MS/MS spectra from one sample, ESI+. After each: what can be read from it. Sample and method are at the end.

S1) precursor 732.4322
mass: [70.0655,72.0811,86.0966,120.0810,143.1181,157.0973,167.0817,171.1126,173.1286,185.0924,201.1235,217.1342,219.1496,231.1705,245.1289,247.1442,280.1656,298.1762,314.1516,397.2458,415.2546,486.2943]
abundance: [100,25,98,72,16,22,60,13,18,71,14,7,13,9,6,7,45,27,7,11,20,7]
ion: ["C4H8N+","C4H10N+","C5H12N+","C8H10N+","C7H15N2O+","C7H13N2O2+","C8H11N2O2+","C8H15N2O2+","C8H17N2O2+","C8H13N2O3+","C9H17N2O3+","C13H17N2O+","C13H19N2O+","C11H23N2O3+","C14H17N2O2+","C14H19N2O2+","C14H22N3O3+","C14H24N3O4+",null,"C19H33N4O5+","C19H35N4O6+",null]
What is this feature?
Likely formula C36H57N7O9 ([M+H]+, ion C36H58N7O9+). Retention 3.6 min.

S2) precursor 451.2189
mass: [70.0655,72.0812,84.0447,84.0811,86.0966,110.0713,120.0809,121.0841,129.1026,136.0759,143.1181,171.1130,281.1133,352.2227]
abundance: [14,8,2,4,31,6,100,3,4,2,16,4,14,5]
ion: ["C4H8N+","C4H10N+",null,null,"C5H12N+","C5H8N3+","C8H10N+",null,null,null,"C7H15N2O+","C8H15N2O2+","C13H17N2O5+","C18H30N3O4+ loss of C3HNO3"]
Identity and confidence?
Likely formula C21H30N4O7 ([M+H]+, ion C21H31N4O7+). Retention 2.8 min.

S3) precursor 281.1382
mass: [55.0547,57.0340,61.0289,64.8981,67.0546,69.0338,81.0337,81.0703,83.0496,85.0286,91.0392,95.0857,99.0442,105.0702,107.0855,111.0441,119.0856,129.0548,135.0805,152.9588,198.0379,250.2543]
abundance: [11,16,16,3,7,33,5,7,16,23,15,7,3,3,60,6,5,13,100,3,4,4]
ion: ["C4H7+","C3H5O+","C2H5O2+",null,"C5H7+","C4H5O+","C5H5O+","C6H9+","C5H7O+","C4H5O2+","C3H7O3+","C7H11+",null,null,"C8H11+","C6H7O2+","C9H11+","C6H9O3+","C9H11O+",null,null,null]
Which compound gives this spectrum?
Composition C15H21O5+; not identified further. Retention 5.5 min.
Ranked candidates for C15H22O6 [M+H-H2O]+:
Cc1ccc(C2OC(CO)C(O)C(C(O)CO)O2)cc1C (0.27)
Cc1ccc(C2OCC(O)C(C(O)C(O)CO)O2)cc1C (0.09)
Cc1ccc(C2OCC(O)C(C(O)C(O)CO)O2)c(C)c1 (0.07)
something else (0.57)

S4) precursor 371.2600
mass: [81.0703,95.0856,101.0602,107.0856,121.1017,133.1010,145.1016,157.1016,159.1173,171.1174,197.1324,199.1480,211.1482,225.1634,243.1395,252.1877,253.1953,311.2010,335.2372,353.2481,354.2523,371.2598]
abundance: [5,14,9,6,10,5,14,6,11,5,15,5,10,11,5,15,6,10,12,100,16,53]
ion: [null,"C7H11+",null,"C8H11+","C9H13+","C10H13+","C11H13+","C12H13+","C12H15+","C13H15+","C15H17+","C15H19+","C16H19+","C17H21+",null,"C19H24+•","C19H25+","C21H27O2+ loss of C3H8O","C24H31O+ loss of 2 H2O","C24H33O2+ loss of H2O",null,"C24H35O3+ precursor"]
What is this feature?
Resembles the [M+H-2H2O]+ spectrum of Cygnocholic acid (CC(CCC(=O)O)C1CC(O)C2C3C(O)CC4CC(O)CCC4(C)C3CCC12C, m/z 373.2737); the precursor differs by -H2. 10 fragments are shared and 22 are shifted. That gives C24H35O3+. The scaffold is a hypothesis. Retention 4.7 min.

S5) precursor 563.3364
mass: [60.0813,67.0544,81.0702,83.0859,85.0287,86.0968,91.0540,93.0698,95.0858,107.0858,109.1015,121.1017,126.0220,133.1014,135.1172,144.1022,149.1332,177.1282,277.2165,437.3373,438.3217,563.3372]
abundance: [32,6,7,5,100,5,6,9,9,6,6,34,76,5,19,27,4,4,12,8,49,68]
ion: ["C3H10N+","C5H7+","C6H9+","C6H11+","C4H5O2+","C5H12N+","C7H7+","C7H9+","C7H11+","C8H11+","C8H13+","C9H13+","C2H8NO3S+","C10H13+","C10H15+","C7H14NO2+","C11H17+","C12H17O+","C18H29O2+","C25H45N2O4+","C25H44NO5+","C27H51N2O8S+ precursor"]
Annotation?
Likely formula C27H50N2O8S ([M+H]+, ion C27H51N2O8S+). Retention 4.6 min.
Ranked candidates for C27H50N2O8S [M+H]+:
C[N+](C)(C)CC(CC(=O)[O-])OC(=O)CCCCCCCC=CCCCCCCCC(=O)NCCS(=O)(=O)O (in silico) (0.19)
something else (0.81)

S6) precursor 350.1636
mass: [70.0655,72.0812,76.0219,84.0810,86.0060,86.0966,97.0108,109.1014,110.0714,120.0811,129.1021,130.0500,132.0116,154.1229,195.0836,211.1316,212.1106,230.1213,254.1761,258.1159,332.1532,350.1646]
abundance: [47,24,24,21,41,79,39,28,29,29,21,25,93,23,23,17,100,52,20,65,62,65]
ion: ["C4H8N+","C4H10N+","C2H6NS+","C5H10N+","C3H4NS+","C5H12N+","C5H5S+","C8H13+",null,"C8H10N+",null,"C5H8NO3+","C4H6NO2S+","C9H16NO+",null,null,"C11H18NOS+","C11H20NO2S+","C14H24NO3+ loss of CH4O3S","C12H20NO3S+ loss of C3H8O3","C15H26NO5S+ loss of H2O","C15H28NO6S+ precursor"]
Which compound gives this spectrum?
Likely formula C15H27NO6S ([M+H]+, ion C15H28NO6S+). Retention 2.6 min.
Ranked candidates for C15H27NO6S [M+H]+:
O=C(CCCCCCCC1NC(C(=O)O)CS1)OCC(O)CO (in silico) (0.21)
something else (0.79)

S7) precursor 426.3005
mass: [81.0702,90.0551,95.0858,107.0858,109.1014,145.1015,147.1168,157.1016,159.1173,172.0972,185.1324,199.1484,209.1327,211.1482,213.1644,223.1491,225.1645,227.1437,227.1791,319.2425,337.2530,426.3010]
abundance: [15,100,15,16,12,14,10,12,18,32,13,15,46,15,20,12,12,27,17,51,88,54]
ion: ["C6H9+","C3H8NO2+","C7H11+","C8H11+","C8H13+","C11H13+","C11H15+","C12H13+","C12H15+","C8H14NO3+","C14H17+","C15H19+","C16H17+","C16H19+","C16H21+","C17H19+","C17H21+","C16H19O+","C17H23+","C24H31+","C24H33O+ loss of C3H7NO2","C27H40NO3+ precursor"]
Identity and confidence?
Composition C27H40NO3+; not identified further. Likely class: Steroids and steroid derivatives. Retention 4.6 min.

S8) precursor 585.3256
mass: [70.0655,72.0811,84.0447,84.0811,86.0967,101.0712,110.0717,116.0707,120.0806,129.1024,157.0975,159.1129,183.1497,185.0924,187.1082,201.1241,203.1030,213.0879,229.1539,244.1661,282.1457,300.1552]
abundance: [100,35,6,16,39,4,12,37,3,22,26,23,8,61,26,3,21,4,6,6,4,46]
ion: ["C4H8N+","C4H10N+","C4H6NO+","C5H10N+","C5H12N+",null,"C5H8N3+","C5H10NO2+",null,null,"C7H13N2O2+","C7H15N2O2+","C10H19N2O+","C8H13N2O3+","C8H15N2O3+",null,"C8H15N2O4+",null,null,"C11H22N3O3+",null,"C13H22N3O5+"]
What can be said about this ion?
Composition C26H45N6O9+; not identified further. Likely class: Polypeptides. Retention 2.5 min.

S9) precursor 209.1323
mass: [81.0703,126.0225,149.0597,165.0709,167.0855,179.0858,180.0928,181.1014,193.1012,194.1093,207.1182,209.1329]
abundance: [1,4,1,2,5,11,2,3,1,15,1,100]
ion: [null,null,null,"C13H9+ loss of C3H8","C13H11+ loss of C3H6","C14H11+ loss of C2H6","C14H12+•","C14H13+ loss of C2H4","C15H13+ loss of CH4","C15H14+•",null,"C16H17+ precursor"]
Which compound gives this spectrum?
Composition C16H17+; not identified further. Retention 4.4 min.

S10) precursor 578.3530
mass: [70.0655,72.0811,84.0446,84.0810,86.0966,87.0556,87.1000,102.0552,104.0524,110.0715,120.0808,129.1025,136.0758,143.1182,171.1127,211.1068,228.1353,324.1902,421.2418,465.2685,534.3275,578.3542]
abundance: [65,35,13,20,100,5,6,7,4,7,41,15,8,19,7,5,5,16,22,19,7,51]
ion: ["C4H8N+","C4H10N+","C4H6NO+","C5H10N+","C5H12N+","C3H7N2O+",null,"C4H8NO2+",null,"C5H8N3+","C8H10N+",null,"C8H10NO+","C7H15N2O+","C8H15N2O2+",null,null,"C14H27N3NaO4+","C19H34N4NaO5+","C21H38N4NaO6+",null,"C27H49N5NaO7+ precursor"]
Best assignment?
Likely formula C27H49N5O7 ([M+Na]+, ion C27H49N5NaO7+). Likely class: Polypeptides. This ion alone may not settle the call. Retention 3.5 min.

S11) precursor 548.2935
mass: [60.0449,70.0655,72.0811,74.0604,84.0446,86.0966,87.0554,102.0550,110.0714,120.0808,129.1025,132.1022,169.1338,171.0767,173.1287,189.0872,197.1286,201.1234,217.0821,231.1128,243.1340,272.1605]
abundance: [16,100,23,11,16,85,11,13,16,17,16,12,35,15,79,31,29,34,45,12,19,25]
ion: ["C2H6NO+","C4H8N+","C4H10N+","C3H8NO+","C4H6NO+","C5H12N+","C3H7N2O+","C4H8NO2+","C5H8N3+","C8H10N+",null,"C6H14NO2+","C9H17N2O+","C7H11N2O3+","C8H17N2O2+","C7H13N2O4+","C10H17N2O2+","C9H17N2O3+","C8H13N2O5+","C13H15N2O2+","C11H19N2O4+","C12H22N3O4+"]
Annotation?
Likely formula C23H41N5O10 ([M+H]+, ion C23H42N5O10+). Retention 2.6 min.

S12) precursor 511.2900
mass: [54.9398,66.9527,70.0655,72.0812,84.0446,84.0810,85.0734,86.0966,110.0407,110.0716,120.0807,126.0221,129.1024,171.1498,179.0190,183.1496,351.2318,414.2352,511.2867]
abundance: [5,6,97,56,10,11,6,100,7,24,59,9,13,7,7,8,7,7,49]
ion: [null,null,"C4H8N+","C4H10N+","C4H6NO+","C5H10N+",null,"C5H12N+",null,"C5H8N3+","C8H10N+",null,null,"C9H19N2O+",null,"C10H19N2O+","C24H31O2+","C21H33N3NaO4+ loss of C5H7NO","C26H40N4NaO5+ precursor"]
Identity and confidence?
Likely formula C26H40N4O5 ([M+Na]+, ion C26H40N4NaO5+). Likely class: Polypeptides. This ion alone may not settle the call. Retention 3.5 min.

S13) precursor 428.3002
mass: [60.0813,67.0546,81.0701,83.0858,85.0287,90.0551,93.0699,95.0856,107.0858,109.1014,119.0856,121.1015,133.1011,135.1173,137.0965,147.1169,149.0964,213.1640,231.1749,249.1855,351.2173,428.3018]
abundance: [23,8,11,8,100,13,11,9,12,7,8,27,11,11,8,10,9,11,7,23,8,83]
ion: ["C3H10N+","C5H7+","C6H9+","C6H11+","C4H5O2+","C3H8NO2+","C7H9+","C7H11+","C8H11+","C8H13+","C9H11+","C9H13+","C10H13+","C10H15+","C9H13O+","C11H15+","C10H13O+","C16H21+","C16H23O+","C16H25O2+","C20H31O5+ loss of C3H11NO","C23H42NO6+ precursor"]
Annotation?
Fragments are those of a acylcarnitine. Mass fits CAR 16:2;O2, C23H41NO6, as [M+H]+. Retention 4.6 min.

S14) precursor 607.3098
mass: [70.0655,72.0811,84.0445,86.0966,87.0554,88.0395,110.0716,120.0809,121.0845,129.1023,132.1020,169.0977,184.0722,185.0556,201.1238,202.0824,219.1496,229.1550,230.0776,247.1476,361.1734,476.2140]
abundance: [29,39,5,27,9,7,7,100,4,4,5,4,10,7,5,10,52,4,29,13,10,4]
ion: ["C4H8N+","C4H10N+","C4H6NO+","C5H12N+","C3H7N2O+","C3H6NO2+","C5H8N3+","C8H10N+",null,null,"C6H14NO2+","C8H13N2O2+","C7H10N3O3+","C7H9N2O4+","C9H17N2O3+","C7H12N3O4+","C13H19N2O+","C11H21N2O3+","C8H12N3O5+","C19H19+",null,"C22H30N5O7+"]
Best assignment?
Likely formula C28H42N6O9 ([M+H]+, ion C28H43N6O9+). Likely class: Carboxylic acids and derivatives. Retention 2.7 min.
Ranked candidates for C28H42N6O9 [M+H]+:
CCC(C)C(NC(=O)C(CC(=O)O)NC(=O)C(CC(N)=O)NC(=O)C(NC(=O)C(N)Cc1ccccc1)C(C)C)C(=O)O (in silico) (0.07)
CC(C)CC(NC(=O)C(CC(=O)O)NC(=O)C(CC(N)=O)NC(=O)C(NC(=O)C(N)Cc1ccccc1)C(C)C)C(=O)O (in silico) (0.04)
something else (0.89)

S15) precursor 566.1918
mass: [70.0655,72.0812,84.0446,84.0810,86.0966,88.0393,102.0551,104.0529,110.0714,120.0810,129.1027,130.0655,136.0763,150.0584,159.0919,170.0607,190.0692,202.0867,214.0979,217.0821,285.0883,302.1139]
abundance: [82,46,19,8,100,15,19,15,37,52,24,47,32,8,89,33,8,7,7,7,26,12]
ion: ["C4H8N+","C4H10N+","C4H6NO+","C5H10N+","C5H12N+","C3H6NO2+","C4H8NO2+","C4H10NS+","C5H8N3+","C8H10N+",null,"C9H8N+","C8H10NO+","C5H12NO2S+","C10H11N2+","C11H8NO+","C11H12NS+","C12H12NO2+",null,"C8H13N2O5+",null,null]
What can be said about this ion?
Likely formula C24H31N5O9S ([M+H]+, ion C24H32N5O9S+). Likely class: Polypeptides. Retention 2.5 min.
Ranked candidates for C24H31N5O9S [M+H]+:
CSCCC(NC(=O)C(CC(=O)O)NC(=O)C(CC(=O)O)NC(=O)C(N)Cc1c[nH]c2ccccc12)C(=O)O (in silico) (0.22)
something else (0.78)

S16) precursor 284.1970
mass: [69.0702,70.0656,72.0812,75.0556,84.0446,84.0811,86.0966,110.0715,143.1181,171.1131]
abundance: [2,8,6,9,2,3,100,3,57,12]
ion: [null,"C4H8N+","C4H10N+","C2H7N2O+",null,null,"C5H12N+",null,"C7H15N2O+","C8H15N2O2+"]
Which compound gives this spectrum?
Composition C14H26N3O3+; not identified further. This ion alone may not settle the call. Retention 2.3 min.

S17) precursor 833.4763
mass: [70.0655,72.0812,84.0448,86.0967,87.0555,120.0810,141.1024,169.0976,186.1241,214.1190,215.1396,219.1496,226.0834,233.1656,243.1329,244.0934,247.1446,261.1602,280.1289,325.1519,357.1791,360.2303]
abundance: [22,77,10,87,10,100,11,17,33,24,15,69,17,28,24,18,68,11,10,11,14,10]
ion: ["C4H8N+","C4H10N+","C4H6NO+","C5H12N+","C3H7N2O+","C8H10N+","C7H13N2O+","C8H13N2O2+","C8H16N3O2+","C9H16N3O3+","C10H19N2O3+","C13H19N2O+",null,"C14H21N2O+","C9H17N5O3+•","C9H14N3O5+","C14H19N2O2+","C15H21N2O2+","C13H18N3O4+",null,"C16H21N8O2+",null]
Annotation?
Likely formula C40H64N8O11 ([M+H]+, ion C40H65N8O11+). Retention 3.7 min.

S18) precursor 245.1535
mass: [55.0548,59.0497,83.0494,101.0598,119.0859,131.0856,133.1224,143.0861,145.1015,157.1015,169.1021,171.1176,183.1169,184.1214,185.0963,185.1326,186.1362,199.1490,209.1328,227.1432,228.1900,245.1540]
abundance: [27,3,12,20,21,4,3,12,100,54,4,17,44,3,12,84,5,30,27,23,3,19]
ion: ["C4H7+",null,"C5H7O+","C5H9O2+","C9H11+","C10H11+",null,"C11H11+","C11H13+","C12H13+ loss of C4H8O2",null,"C13H15+ loss of C3H6O2","C14H15+ loss of C2H6O2",null,"C13H13O+ loss of C3H8O","C14H17+ loss of C2H4O2",null,"C15H19+ loss of CH2O2","C16H17+ loss of 2 H2O","C16H19O+ loss of H2O",null,"C16H21O2+ precursor"]
Best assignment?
Composition C16H21O2+; not identified further. Retention 4.9 min.

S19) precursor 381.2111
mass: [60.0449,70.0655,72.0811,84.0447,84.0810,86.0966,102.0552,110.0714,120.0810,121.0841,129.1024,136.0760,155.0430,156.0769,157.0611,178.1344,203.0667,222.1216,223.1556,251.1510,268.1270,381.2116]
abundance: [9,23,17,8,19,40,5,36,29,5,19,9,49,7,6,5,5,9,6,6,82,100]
ion: ["C2H6NO+","C4H8N+","C4H10N+","C4H6NO+","C5H10N+","C5H12N+","C4H8NO2+","C5H8N3+","C8H10N+",null,null,"C8H10NO+","C4H8N2NaO3+","C6H10N3O2+","C6H9N2O3+","C10H16N3+","C7H11N2O5+","C9H17N3NaO2+","C11H19N4O+","C12H19N4O2+","C10H19N3NaO4+","C16H30N4NaO5+ precursor"]
Which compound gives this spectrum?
Likely formula C16H30N4O5 ([M+Na]+, ion C16H30N4NaO5+). Retention 2.5 min.

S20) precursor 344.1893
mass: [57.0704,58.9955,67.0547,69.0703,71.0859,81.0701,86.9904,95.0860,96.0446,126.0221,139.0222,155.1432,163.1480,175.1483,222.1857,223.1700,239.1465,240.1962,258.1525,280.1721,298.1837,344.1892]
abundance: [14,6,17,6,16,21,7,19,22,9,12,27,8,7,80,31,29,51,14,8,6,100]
ion: ["C4H9+","C2H3S+","C5H7+","C5H9+","C5H11+","C6H9+","C3H3OS+","C7H11+","C5H6NO+","C2H8NO3S+","C7H7OS+","C10H19O+","C12H19+","C13H19+","C14H24NO+","C14H23O2+","C14H23OS+","C14H26NO2+","C13H24NO2S+ loss of C4H6O2",null,"C16H28NO2S+ loss of CH2O2","C17H30NO4S+ precursor"]
What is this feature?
Likely formula C17H29NO4S ([M+H]+, ion C17H30NO4S+). Likely class: Carboxylic acids and derivatives. Retention 4.7 min.

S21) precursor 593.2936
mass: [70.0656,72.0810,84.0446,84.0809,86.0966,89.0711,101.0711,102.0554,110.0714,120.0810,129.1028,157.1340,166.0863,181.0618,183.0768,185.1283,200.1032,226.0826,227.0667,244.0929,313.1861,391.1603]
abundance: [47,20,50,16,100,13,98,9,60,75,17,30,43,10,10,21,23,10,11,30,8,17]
ion: ["C4H8N+","C4H10N+","C4H6NO+","C5H10N+","C5H12N+","C3H9N2O+","C4H9N2O+","C4H8NO2+","C5H8N3+","C8H10N+",null,"C8H17N2O+","C9H12NO2+","C8H9N2O3+","C8H11N2O3+","C9H17N2O2+","C8H14N3O3+","C9H12N3O4+","C9H11N2O5+","C9H14N3O5+","C13H29O8+","C18H23N4O6+"]
What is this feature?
Likely formula C27H40N6O9 ([M+H]+, ion C27H41N6O9+). Retention 2.4 min.
Ranked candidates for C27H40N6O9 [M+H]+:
CC(C)CC(N)C(=O)NC(C)C(=O)NC(CCC(N)=O)C(=O)NC(CC(=O)O)C(=O)NC(Cc1ccccc1)C(=O)O (in silico) (0.15)
something else (0.85)

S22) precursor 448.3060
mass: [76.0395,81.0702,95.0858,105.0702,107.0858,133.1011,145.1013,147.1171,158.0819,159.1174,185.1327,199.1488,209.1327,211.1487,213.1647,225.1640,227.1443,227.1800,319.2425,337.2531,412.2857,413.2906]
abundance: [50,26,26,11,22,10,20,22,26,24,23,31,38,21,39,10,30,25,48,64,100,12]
ion: ["C2H6NO2+","C6H9+","C7H11+","C8H9+","C8H11+","C10H13+","C11H13+","C11H15+","C7H12NO3+ (*C(C)CCC(=O)NCC(=O)O)","C12H15+","C14H17+","C15H19+","C16H17+","C16H19+","C16H21+","C17H21+","C16H19O+","C17H23+","C24H31+","C24H33O+","C26H38NO3+ loss of 2 H2O",null]
Which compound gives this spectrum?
[M+H-H2O]+ of glycocholic acid (C26H43NO6); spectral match. CC(CCC(=O)NCC(=O)O)C1CCC2C3C(O)CC4CC(O)CCC4(C)C3CC(O)C12C A positional isomer or stereoisomer could give the same spectrum. Retention 4.4 min.

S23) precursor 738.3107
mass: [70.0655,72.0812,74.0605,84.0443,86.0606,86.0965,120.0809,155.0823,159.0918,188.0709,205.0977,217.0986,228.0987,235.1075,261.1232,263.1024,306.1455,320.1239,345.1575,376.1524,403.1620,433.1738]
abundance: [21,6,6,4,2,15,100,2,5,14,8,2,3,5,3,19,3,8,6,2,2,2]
ion: ["C4H8N+","C4H10N+","C3H8NO+",null,null,"C5H12N+","C8H10N+",null,"C10H11N2+","C11H10NO2+","C11H13N2O2+",null,null,"C12H15N2O3+",null,"C13H15N2O4+",null,"C15H18N3O5+",null,null,null,null]
What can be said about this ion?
Composition C35H44N7O11+; not identified further. Likely class: Polypeptides. Retention 3.6 min.

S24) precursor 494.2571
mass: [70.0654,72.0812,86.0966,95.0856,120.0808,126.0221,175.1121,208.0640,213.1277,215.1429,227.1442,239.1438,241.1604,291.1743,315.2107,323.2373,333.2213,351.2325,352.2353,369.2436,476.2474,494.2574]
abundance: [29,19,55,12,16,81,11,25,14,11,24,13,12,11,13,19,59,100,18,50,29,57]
ion: ["C4H8N+","C4H10N+","C5H12N+","C7H11+","C8H10N+","C2H8NO3S+","C12H15O+","C7H14NO4S+","C15H17O+","C15H19O+","C16H19O+","C17H19O+",null,null,"C24H27+","C23H31O+","C24H29O+","C24H31O2+",null,"C24H33O3+","C26H38NO5S+ loss of H2O","C26H40NO6S+ precursor"]
Annotation?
Tentative composition C26H40NO6S+. Likely class: Steroids and steroid derivatives. Retention 3.5 min.

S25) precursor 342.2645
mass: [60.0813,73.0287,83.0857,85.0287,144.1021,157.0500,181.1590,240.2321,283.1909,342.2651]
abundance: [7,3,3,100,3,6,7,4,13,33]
ion: ["C3H10N+",null,null,"C4H5O2+",null,"C7H9O4+","C12H21O+","C15H30NO+","C16H27O4+ loss of C3H9N","C19H36NO4+ precursor"]
What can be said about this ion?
Lipid: CAR 12:1 (C19H35NO4, [M+H]+). The chain is known only by its carbons and double bonds. Retention 4.9 min.

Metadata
Organism: Mus musculus
Instrument: Q Exactive
Study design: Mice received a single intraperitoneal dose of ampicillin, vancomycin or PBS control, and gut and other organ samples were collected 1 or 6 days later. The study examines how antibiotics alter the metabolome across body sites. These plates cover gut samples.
Material: jejunum
Method: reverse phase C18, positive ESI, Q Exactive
Extract: methanol-water (1:1)
Title: ABX 3D Mouse Plates 1-16
Keywords: 3DMouse
